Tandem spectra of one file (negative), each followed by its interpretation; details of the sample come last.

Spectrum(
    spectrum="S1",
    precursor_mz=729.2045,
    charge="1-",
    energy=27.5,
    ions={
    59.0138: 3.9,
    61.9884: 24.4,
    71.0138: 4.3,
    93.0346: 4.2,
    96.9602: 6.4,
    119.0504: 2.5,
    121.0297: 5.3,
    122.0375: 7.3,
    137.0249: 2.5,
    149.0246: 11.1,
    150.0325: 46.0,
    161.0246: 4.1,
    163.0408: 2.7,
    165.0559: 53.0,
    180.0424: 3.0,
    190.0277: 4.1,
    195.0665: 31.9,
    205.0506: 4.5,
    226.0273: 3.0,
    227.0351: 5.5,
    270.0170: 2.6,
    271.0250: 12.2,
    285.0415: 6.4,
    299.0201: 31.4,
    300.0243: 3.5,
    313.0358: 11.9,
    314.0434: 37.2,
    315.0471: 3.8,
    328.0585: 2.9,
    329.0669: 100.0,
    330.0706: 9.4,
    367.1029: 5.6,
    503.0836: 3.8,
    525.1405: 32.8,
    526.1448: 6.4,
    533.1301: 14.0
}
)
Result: The ion is C35H37O17-. Estimated probability 0.99.
Annotated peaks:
- 533.1301 C25H25O13-
- 525.1405 C27H25O11-
- 329.0669 C17H13O7-
- 314.0434 C16H10O7-•
- 313.0358 C16H9O7-
- 285.0415 C15H9O6-
- 227.0351 C13H7O4-
- 205.0506 C11H9O4-
- 195.0665 C10H11O4-
- 165.0559 C9H9O3-
- 161.0246 C9H5O3-
- 150.0325 C8H6O3-•
- 149.0246 C8H5O3-
- 121.0297 C7H5O2-
- 93.0346 C6H5O-
- 71.0138 C3H3O2-

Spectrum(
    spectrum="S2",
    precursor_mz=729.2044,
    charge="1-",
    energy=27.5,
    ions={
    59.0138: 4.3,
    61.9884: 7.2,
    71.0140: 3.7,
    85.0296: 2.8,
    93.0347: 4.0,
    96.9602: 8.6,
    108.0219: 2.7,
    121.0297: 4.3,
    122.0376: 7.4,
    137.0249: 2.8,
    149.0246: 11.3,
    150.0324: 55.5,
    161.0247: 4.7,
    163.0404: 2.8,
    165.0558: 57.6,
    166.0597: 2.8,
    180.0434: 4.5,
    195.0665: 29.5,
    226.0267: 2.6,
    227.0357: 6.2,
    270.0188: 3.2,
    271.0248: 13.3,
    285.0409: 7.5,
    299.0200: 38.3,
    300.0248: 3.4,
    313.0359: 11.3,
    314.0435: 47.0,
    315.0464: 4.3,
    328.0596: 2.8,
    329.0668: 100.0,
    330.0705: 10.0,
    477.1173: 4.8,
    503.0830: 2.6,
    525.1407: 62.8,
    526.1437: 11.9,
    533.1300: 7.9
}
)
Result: C35H37O17-; most likely C35H38O17 as [M-H]-. No structure assigned. Estimated probability 0.95.
Annotated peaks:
- 533.1300 C25H25O13-
- 525.1407 C27H25O11-
- 329.0668 C17H13O7-
- 314.0435 C16H10O7-•
- 313.0359 C16H9O7-
- 285.0409 C15H9O6-
- 227.0357 C13H7O4-
- 195.0665 C10H11O4-
- 165.0558 C9H9O3-
- 161.0247 C9H5O3-
- 150.0324 C8H6O3-•
- 149.0246 C8H5O3-
- 121.0297 C7H5O2-
- 93.0347 C6H5O-
- 59.0138 C2H3O2-

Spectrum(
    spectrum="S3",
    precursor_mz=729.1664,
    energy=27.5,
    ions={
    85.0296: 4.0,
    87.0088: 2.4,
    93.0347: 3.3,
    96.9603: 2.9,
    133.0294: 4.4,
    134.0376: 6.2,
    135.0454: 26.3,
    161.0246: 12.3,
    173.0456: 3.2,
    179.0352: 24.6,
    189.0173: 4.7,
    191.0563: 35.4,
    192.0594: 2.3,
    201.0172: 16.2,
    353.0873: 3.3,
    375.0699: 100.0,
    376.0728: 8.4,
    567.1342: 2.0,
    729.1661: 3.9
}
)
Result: No annotation.

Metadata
Organism listed for the study: Phyllostachys edulis
Mass spectrometer: Q Exactive
Title: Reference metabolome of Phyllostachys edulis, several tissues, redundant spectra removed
